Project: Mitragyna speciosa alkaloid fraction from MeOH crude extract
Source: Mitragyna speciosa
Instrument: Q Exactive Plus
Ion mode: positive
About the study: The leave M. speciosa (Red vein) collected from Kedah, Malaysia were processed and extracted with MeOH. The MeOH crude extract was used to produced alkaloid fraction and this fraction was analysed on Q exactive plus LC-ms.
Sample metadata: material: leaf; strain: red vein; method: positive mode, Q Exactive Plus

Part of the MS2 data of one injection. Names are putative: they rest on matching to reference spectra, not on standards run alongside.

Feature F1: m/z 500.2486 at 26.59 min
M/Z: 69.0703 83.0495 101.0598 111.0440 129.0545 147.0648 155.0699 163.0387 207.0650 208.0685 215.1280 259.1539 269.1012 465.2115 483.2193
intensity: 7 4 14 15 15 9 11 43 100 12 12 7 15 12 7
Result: C24H38NO10+; most likely C24H34O10 as [M+NH4]+. No structure assigned.
Peaks: 69.0703 = C5H9+; 83.0495 = C5H7O+; 101.0598 = C5H9O2+; 111.0440 = C6H7O2+; 129.0545 = C6H9O3+; 147.0648 = C6H11O4+; 155.0699 = C8H11O3+; 163.0387 = C9H7O3+; 207.0650 = C11H11O4+; 215.1280 = C11H19O4+; 259.1539 = C13H23O5+; 269.1012 = C13H17O6+; 465.2115 = C24H33O9+

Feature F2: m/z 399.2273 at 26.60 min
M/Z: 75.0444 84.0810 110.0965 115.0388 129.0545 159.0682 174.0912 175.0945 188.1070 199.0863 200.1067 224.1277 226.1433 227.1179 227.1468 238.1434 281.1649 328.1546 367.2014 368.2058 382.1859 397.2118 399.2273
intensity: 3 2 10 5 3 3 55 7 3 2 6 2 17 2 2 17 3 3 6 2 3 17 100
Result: C23H30N2O4, [M+H]+: Mitragynine or an isomer (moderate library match). CCC1CN2CCc3c([nH]c4cccc(OC)c34)C2CC1C(=COC)C(=O)OC.
Peaks: 84.0810 = C5H10N+; 110.0965 = C7H12N+; 129.0545 = C6H9O3+; 174.0912 = C11H12NO+; 188.1070 = C12H14NO+; 200.1067 = C13H14NO+; 226.1433 = C12H20NO3+; 238.1434 = C13H20NO3+; 328.1546 = C19H22NO4+; 367.2014 = C22H27N2O3+; 399.2273 = precursor

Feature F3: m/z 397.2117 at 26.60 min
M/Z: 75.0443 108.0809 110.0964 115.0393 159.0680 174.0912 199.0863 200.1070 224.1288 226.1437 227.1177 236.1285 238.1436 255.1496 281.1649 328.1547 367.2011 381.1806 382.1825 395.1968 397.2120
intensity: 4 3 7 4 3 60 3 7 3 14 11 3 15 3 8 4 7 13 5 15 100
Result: C23H29N2O4+; most likely C23H28N2O4 as [M+H]+. No structure assigned.
Peaks: 75.0443 = C3H7O2+; 108.0809 = C7H10N+; 110.0964 = C7H12N+; 115.0393 = C5H7O3+; 174.0912 = C11H12NO+; 199.0863 = C12H11N2O+; 200.1070 = C13H14NO+; 224.1288 = C12H18NO3+; 226.1437 = C12H20NO3+; 227.1177 = C14H15N2O+; 236.1285 = C13H18NO3+; 238.1436 = C13H20NO3+; 255.1496 = C16H19N2O+; 281.1649 = C18H21N2O+; 328.1547 = C19H22NO4+; 367.2011 = C22H27N2O3+; 381.1806 = C22H25N2O4+; 397.2120 = precursor
Structure candidates for C23H28N2O4 [M+H]+, most likely first: Paynantheine, C=CC1CN2CCc3c([nH]c4cccc(OC)c34)C2CC1C(=COC)C(=O)OC (0.46); other (0.54)

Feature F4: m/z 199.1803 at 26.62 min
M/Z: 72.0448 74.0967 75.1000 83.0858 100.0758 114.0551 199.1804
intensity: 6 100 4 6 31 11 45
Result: C11H23N2O+; most likely C11H22N2O as [M+H]+. No structure assigned.
Peaks: 72.0448 = C3H6NO+; 74.0967 = C4H12N+; 83.0858 = C6H11+; 100.0758 = C5H10NO+; 199.1804 = precursor
Structure candidates for C11H22N2O [M+H]+, most likely first: 3-cyclohexyl-1,1-diethylurea, CCN(CC)C(=O)NC1CCCCC1 (0.20); other (0.80)

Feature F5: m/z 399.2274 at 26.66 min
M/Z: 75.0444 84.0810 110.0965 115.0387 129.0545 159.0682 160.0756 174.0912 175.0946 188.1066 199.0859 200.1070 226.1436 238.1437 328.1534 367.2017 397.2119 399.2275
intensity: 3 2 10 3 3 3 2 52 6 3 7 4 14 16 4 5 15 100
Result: Level 3: C23H30N2O4 | [M+H]+ | Mitragynine or isomer | c1cc(OC)c2c3c([nH]c2c1)C1CC(C(=COC)C(=O)OC)C(CC)CN1CC3.
Peaks: 84.0810 = C5H10N+; 110.0965 = C7H12N+; 129.0545 = C6H9O3+; 160.0756 = C10H10NO+; 174.0912 = C11H12NO+; 188.1066 = C12H14NO+; 200.1070 = C13H14NO+; 226.1436 = C12H20NO3+; 238.1437 = C13H20NO3+; 328.1534 = C19H22NO4+; 367.2017 = C22H27N2O3+; 399.2275 = precursor

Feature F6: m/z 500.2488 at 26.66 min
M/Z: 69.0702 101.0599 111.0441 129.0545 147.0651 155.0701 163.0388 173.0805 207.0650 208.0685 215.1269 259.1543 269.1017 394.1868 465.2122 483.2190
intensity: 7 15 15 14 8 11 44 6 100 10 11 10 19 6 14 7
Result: C24H38NO10+; most likely C24H34O10 as [M+NH4]+. No structure assigned.
Peaks: 69.0702 = C5H9+; 101.0599 = C5H9O2+; 111.0441 = C6H7O2+; 129.0545 = C6H9O3+; 147.0651 = C6H11O4+; 155.0701 = C8H11O3+; 163.0388 = C9H7O3+; 173.0805 = C8H13O4+; 207.0650 = C11H11O4+; 215.1269 = C11H19O4+; 259.1543 = C13H23O5+; 269.1017 = C13H17O6+; 394.1868 = C20H28NO7+; 465.2122 = C24H33O9+

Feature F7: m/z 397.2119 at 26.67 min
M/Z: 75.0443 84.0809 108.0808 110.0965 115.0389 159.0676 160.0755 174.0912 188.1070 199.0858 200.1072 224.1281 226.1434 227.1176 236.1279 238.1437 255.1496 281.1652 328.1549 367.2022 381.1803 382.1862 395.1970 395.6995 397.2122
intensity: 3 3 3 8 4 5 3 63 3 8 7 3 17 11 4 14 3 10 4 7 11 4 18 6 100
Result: C23H29N2O4+; most likely C23H28N2O4 as [M+H]+. No structure assigned.
Peaks: 75.0443 = C3H7O2+; 84.0809 = C5H10N+; 108.0808 = C7H10N+; 110.0965 = C7H12N+; 115.0389 = C5H7O3+; 160.0755 = C10H10NO+; 174.0912 = C11H12NO+; 188.1070 = C12H14NO+; 199.0858 = C12H11N2O+; 200.1072 = C13H14NO+; 224.1281 = C12H18NO3+; 226.1434 = C12H20NO3+; 227.1176 = C14H15N2O+; 236.1279 = C13H18NO3+; 238.1437 = C13H20NO3+; 255.1496 = C16H19N2O+; 281.1652 = C18H21N2O+; 328.1549 = C19H22NO4+; 367.2022 = C22H27N2O3+; 381.1803 = C22H25N2O4+; 397.2122 = precursor
Structure candidates for C23H28N2O4 [M+H]+, most likely first: Paynantheine, C=CC1CN2CCc3c([nH]c4cccc(OC)c34)C2CC1C(=COC)C(=O)OC (0.46); other (0.54)

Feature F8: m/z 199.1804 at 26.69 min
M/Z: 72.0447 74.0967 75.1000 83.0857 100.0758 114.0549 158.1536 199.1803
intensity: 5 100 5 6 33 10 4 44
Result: C11H23N2O+; most likely C11H22N2O as [M+H]+. No structure assigned. Likely class: Organic carbonic acids and derivatives.
Peaks: 72.0447 = C3H6NO+; 74.0967 = C4H12N+; 83.0857 = C6H11+; 100.0758 = C5H10NO+; 158.1536 = C9H20NO+; 199.1803 = precursor
Structure candidates for C11H22N2O [M+H]+, most likely first: 3-cyclohexyl-1,1-diethylurea, CCN(CC)C(=O)NC1CCCCC1 (0.20); other (0.80)

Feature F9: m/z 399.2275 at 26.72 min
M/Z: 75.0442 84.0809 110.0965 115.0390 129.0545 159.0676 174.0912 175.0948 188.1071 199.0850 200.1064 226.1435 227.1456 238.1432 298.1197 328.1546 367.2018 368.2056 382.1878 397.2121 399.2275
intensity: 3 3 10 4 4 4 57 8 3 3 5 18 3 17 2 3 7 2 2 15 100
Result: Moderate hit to Mitragynine, C1Cc2c([nH]c3cccc(OC)c23)C2CC(C(=COC)C(=O)OC)C(CC)CN12; C23H30N2O4 as [M+H]+. The formula is firmer than the structure.
Peaks: 84.0809 = C5H10N+; 110.0965 = C7H12N+; 129.0545 = C6H9O3+; 174.0912 = C11H12NO+; 188.1071 = C12H14NO+; 200.1064 = C13H14NO+; 226.1435 = C12H20NO3+; 238.1432 = C13H20NO3+; 328.1546 = C19H22NO4+; 367.2018 = C22H27N2O3+; 399.2275 = precursor

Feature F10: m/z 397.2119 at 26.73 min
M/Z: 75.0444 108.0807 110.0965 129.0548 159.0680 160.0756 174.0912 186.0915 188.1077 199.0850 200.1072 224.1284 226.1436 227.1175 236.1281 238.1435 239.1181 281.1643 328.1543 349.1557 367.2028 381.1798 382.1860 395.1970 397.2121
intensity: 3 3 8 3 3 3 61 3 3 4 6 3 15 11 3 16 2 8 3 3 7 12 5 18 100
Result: C23H29N2O4+; most likely C23H28N2O4 as [M+H]+. No structure assigned.
Peaks: 75.0444 = C3H7O2+; 108.0807 = C7H10N+; 110.0965 = C7H12N+; 129.0548 = C6H9O3+; 160.0756 = C10H10NO+; 174.0912 = C11H12NO+; 186.0915 = C12H12NO+; 188.1077 = C12H14NO+; 200.1072 = C13H14NO+; 224.1284 = C12H18NO3+; 226.1436 = C12H20NO3+; 227.1175 = C14H15N2O+; 236.1281 = C13H18NO3+; 238.1435 = C13H20NO3+; 239.1181 = C15H15N2O+; 281.1643 = C18H21N2O+; 328.1543 = C19H22NO4+; 349.1557 = C21H21N2O3+; 367.2028 = C22H27N2O3+; 381.1798 = C22H25N2O4+; 397.2121 = precursor
Structure candidates for C23H28N2O4 [M+H]+, most likely first: Paynantheine, C=CC1CN2CCc3c([nH]c4cccc(OC)c34)C2CC1C(=COC)C(=O)OC (0.46); other (0.54)

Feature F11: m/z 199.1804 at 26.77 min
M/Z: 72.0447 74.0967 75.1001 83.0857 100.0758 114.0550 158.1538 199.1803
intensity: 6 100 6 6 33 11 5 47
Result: C11H23N2O+; most likely C11H22N2O as [M+H]+. No structure assigned. Likely class: Organic carbonic acids and derivatives.
Peaks: 72.0447 = C3H6NO+; 74.0967 = C4H12N+; 83.0857 = C6H11+; 100.0758 = C5H10NO+; 158.1538 = C9H20NO+; 199.1803 = precursor
Structure candidates for C11H22N2O [M+H]+, most likely first: 3-cyclohexyl-1,1-diethylurea, CCN(CC)C(=O)NC1CCCCC1 (0.20); other (0.80)

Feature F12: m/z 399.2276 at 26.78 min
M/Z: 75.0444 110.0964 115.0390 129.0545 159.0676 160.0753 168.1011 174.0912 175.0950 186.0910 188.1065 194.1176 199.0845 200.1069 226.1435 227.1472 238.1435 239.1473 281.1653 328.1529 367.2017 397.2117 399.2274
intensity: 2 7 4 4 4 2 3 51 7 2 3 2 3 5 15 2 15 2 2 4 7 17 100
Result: Formula C23H30N2O4, ion [M+H]+. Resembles Mitragynine (COC(=O)C(=COC)C1CC2c3[nH]c4cccc(OC)c4c3CCN2CC1CC) but not peak for peak; possibly an isomer. (Alkaloids and derivatives > Corynanthean-type alkaloids).
Peaks: 110.0964 = C7H12N+; 129.0545 = C6H9O3+; 160.0753 = C10H10NO+; 168.1011 = C9H14NO2+; 174.0912 = C11H12NO+; 186.0910 = C12H12NO+; 188.1065 = C12H14NO+; 194.1176 = C11H16NO2+; 200.1069 = C13H14NO+; 226.1435 = C12H20NO3+; 238.1435 = C13H20NO3+; 328.1529 = C19H22NO4+; 367.2017 = C22H27N2O3+; 399.2274 = precursor

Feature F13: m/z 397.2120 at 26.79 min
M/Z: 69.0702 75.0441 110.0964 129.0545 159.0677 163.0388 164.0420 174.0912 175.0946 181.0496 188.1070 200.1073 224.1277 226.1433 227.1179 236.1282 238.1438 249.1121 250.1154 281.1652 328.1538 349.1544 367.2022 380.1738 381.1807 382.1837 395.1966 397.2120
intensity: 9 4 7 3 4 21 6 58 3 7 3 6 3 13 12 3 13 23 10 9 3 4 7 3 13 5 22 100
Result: C23H29N2O4+; most likely C23H28N2O4 as [M+H]+. No structure assigned.
Peaks: 69.0702 = C5H9+; 75.0441 = C3H7O2+; 110.0964 = C7H12N+; 129.0545 = C6H9O3+; 163.0388 = C9H7O3+; 174.0912 = C11H12NO+; 181.0496 = C9H9O4+; 188.1070 = C12H14NO+; 200.1073 = C13H14NO+; 224.1277 = C12H18NO3+; 226.1433 = C12H20NO3+; 227.1179 = C14H15N2O+; 236.1282 = C13H18NO3+; 238.1438 = C13H20NO3+; 249.1121 = C14H17O4+; 281.1652 = C18H21N2O+; 328.1538 = C19H22NO4+; 349.1544 = C21H21N2O3+; 367.2022 = C22H27N2O3+; 381.1807 = C22H25N2O4+; 397.2120 = precursor
Structure candidates for C23H28N2O4 [M+H]+, most likely first: Paynantheine, C=CC1CN2CCc3c([nH]c4cccc(OC)c34)C2CC1C(=COC)C(=O)OC (0.45); other (0.55)

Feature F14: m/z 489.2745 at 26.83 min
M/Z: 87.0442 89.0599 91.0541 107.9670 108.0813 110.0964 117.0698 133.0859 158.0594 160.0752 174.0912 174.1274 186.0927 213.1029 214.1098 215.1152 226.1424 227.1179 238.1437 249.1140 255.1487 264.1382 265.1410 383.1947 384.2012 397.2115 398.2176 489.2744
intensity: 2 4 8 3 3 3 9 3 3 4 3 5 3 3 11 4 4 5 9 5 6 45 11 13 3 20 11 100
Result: C30H37N2O4+; most likely C30H36N2O4 as [M+H]+. No structure assigned.
Peaks: 87.0442 = C4H7O2+; 91.0541 = C7H7+; 108.0813 = C7H10N+; 110.0964 = C7H12N+; 117.0698 = C9H9+; 158.0594 = C10H8NO+; 160.0752 = C10H10NO+; 174.0912 = C11H12NO+; 174.1274 = C12H16N+; 213.1029 = C13H13N2O+; 214.1098 = C13H14N2O+•; 227.1179 = C14H15N2O+; 238.1437 = C13H20NO3+; 249.1140 = C17H15NO+•; 255.1487 = C16H19N2O+; 264.1382 = C18H18NO+; 383.1947 = C22H27N2O4+; 397.2115 = C23H29N2O4+; 489.2744 = precursor
Structure candidates for C30H36N2O4 [M+H]+, most likely first: CCC1CN2CCc3c(n(Cc4ccccc4)c4cccc(OC)c34)C2CC1C(=COC)C(=O)OC (0.15); other (0.85)

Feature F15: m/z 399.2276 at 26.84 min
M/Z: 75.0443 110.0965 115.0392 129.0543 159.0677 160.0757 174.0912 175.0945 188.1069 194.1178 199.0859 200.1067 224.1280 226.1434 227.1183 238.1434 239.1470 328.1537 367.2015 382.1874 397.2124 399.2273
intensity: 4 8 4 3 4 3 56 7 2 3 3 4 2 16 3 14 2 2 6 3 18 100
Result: Formula C23H30N2O4, ion [M+H]+. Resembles Mitragynine (O(C)C(=O)C(=COC)C1CC2c3[nH]c4cccc(OC)c4c3CCN2CC1CC) but not peak for peak; possibly an isomer.
Peaks: 75.0443 = C3H7O2+; 110.0965 = C7H12N+; 129.0543 = C6H9O3+; 160.0757 = C10H10NO+; 174.0912 = C11H12NO+; 188.1069 = C12H14NO+; 194.1178 = C11H16NO2+; 200.1067 = C13H14NO+; 224.1280 = C12H18NO3+; 226.1434 = C12H20NO3+; 238.1434 = C13H20NO3+; 328.1537 = C19H22NO4+; 367.2015 = C22H27N2O3+; 399.2273 = precursor

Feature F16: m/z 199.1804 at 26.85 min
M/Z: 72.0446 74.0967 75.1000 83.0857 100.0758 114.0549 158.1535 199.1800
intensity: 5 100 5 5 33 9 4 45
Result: C11H23N2O+; most likely C11H22N2O as [M+H]+. No structure assigned.
Peaks: 72.0446 = C3H6NO+; 74.0967 = C4H12N+; 83.0857 = C6H11+; 100.0758 = C5H10NO+; 158.1535 = C9H20NO+; 199.1800 = precursor
Structure candidates for C11H22N2O [M+H]+, most likely first: 3-cyclohexyl-1,1-diethylurea, CCN(CC)C(=O)NC1CCCCC1 (0.20); other (0.80)

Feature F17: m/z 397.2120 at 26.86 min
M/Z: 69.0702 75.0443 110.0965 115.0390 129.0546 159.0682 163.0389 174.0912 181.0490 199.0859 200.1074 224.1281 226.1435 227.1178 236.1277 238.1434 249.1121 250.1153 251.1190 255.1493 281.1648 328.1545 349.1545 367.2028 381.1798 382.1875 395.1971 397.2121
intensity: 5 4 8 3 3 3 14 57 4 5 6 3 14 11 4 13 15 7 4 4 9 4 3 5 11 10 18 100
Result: C23H29N2O4+; most likely C23H28N2O4 as [M+H]+. No structure assigned.
Peaks: 69.0702 = C5H9+; 75.0443 = C3H7O2+; 110.0965 = C7H12N+; 115.0390 = C5H7O3+; 129.0546 = C6H9O3+; 163.0389 = C9H7O3+; 174.0912 = C11H12NO+; 181.0490 = C9H9O4+; 199.0859 = C12H11N2O+; 200.1074 = C13H14NO+; 224.1281 = C12H18NO3+; 226.1435 = C12H20NO3+; 227.1178 = C14H15N2O+; 236.1277 = C13H18NO3+; 238.1434 = C13H20NO3+; 249.1121 = C14H17O4+; 255.1493 = C16H19N2O+; 281.1648 = C18H21N2O+; 328.1545 = C19H22NO4+; 349.1545 = C21H21N2O3+; 367.2028 = C22H27N2O3+; 381.1798 = C22H25N2O4+; 382.1875 = C22H26N2O4+•; 397.2121 = precursor
Structure candidates for C23H28N2O4 [M+H]+, most likely first: Paynantheine, C=CC1CN2CCc3c([nH]c4cccc(OC)c34)C2CC1C(=COC)C(=O)OC (0.45); other (0.55)

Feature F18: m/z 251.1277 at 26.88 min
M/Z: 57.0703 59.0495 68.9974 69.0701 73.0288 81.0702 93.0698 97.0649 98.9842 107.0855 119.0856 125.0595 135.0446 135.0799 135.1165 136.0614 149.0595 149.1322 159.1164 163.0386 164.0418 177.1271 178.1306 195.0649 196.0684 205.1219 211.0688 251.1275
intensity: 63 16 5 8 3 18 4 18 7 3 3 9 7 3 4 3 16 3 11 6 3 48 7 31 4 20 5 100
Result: C14H19O4+; most likely C14H18O4 as [M+H]+. No structure assigned.
Peaks: 57.0703 = C4H9+; 59.0495 = C3H7O+; 68.9974 = C3HO2+; 69.0701 = C5H9+; 73.0288 = C3H5O2+; 81.0702 = C6H9+; 93.0698 = C7H9+; 97.0649 = C6H9O+; 107.0855 = C8H11+; 119.0856 = C9H11+; 125.0595 = C7H9O2+; 135.0446 = C8H7O2+; 135.0799 = C9H11O+; 135.1165 = C10H15+; 149.0595 = C9H9O2+; 149.1322 = C11H17+; 159.1164 = C12H15+; 163.0386 = C9H7O3+; 177.1271 = C12H17O+; 195.0649 = C10H11O4+; 205.1219 = C13H17O2+; 251.1275 = precursor
Structure candidates for C14H18O4 [M+H]+, most likely first: 3,6-ditert-butylfuro[3,2-b]furan-2,5-dione, CC(C)(C)C1=C2OC(=O)C(C(C)(C)C)=C2OC1=O (0.23); 1,4-ditert-butylfuro[3,4-c]furan-3,6-dione, CC(C)(C)C1=C2C(=O)OC(C(C)(C)C)=C2C(=O)O1 (0.09); other (0.68)

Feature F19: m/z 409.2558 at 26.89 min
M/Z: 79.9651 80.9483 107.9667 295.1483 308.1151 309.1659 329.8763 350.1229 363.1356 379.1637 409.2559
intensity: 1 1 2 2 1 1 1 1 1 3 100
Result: No confident match or formula.

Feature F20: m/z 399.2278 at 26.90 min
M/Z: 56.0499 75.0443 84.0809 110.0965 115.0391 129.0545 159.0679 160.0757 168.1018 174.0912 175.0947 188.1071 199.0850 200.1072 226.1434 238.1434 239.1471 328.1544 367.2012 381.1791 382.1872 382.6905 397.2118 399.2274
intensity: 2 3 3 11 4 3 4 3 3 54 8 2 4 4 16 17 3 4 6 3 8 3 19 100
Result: C23H30N2O4, [M+H]+: Mitragynine or an isomer (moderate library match). CCC1CN2CCc3c([nH]c4cccc(OC)c34)C2CC1C(=COC)C(=O)OC. Class: Alkaloids and derivatives > Corynanthean-type alkaloids.
Peaks: 84.0809 = C5H10N+; 110.0965 = C7H12N+; 129.0545 = C6H9O3+; 160.0757 = C10H10NO+; 168.1018 = C9H14NO2+; 174.0912 = C11H12NO+; 188.1071 = C12H14NO+; 200.1072 = C13H14NO+; 226.1434 = C12H20NO3+; 238.1434 = C13H20NO3+; 328.1544 = C19H22NO4+; 367.2012 = C22H27N2O3+; 399.2274 = precursor

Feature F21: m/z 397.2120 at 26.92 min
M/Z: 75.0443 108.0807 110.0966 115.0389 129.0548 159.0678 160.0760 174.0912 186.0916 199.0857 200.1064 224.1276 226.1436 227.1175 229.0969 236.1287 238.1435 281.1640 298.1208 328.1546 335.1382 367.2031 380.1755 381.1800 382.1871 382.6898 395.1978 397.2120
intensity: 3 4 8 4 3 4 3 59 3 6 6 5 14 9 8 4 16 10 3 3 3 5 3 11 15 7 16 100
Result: C23H29N2O4+; most likely C23H28N2O4 as [M+H]+. No structure assigned.
Peaks: 75.0443 = C3H7O2+; 108.0807 = C7H10N+; 110.0966 = C7H12N+; 115.0389 = C5H7O3+; 129.0548 = C6H9O3+; 160.0760 = C10H10NO+; 174.0912 = C11H12NO+; 186.0916 = C12H12NO+; 199.0857 = C12H11N2O+; 200.1064 = C13H14NO+; 224.1276 = C12H18NO3+; 226.1436 = C12H20NO3+; 227.1175 = C14H15N2O+; 229.0969 = C13H13N2O2+; 236.1287 = C13H18NO3+; 238.1435 = C13H20NO3+; 281.1640 = C18H21N2O+; 328.1546 = C19H22NO4+; 335.1382 = C20H19N2O3+; 367.2031 = C22H27N2O3+; 381.1800 = C22H25N2O4+; 382.1871 = C22H26N2O4+•; 397.2120 = precursor
Structure candidates for C23H28N2O4 [M+H]+, most likely first: Paynantheine, C=CC1CN2CCc3c([nH]c4cccc(OC)c34)C2CC1C(=COC)C(=O)OC (0.46); other (0.54)

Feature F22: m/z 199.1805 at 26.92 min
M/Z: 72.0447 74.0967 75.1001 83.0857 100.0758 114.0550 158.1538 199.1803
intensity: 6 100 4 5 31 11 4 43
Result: C11H23N2O+; most likely C11H22N2O as [M+H]+. No structure assigned.
Peaks: 72.0447 = C3H6NO+; 74.0967 = C4H12N+; 83.0857 = C6H11+; 100.0758 = C5H10NO+; 158.1538 = C9H20NO+; 199.1803 = precursor
Structure candidates for C11H22N2O [M+H]+, most likely first: 3-cyclohexyl-1,1-diethylurea, CCN(CC)C(=O)NC1CCCCC1 (0.20); other (0.80)
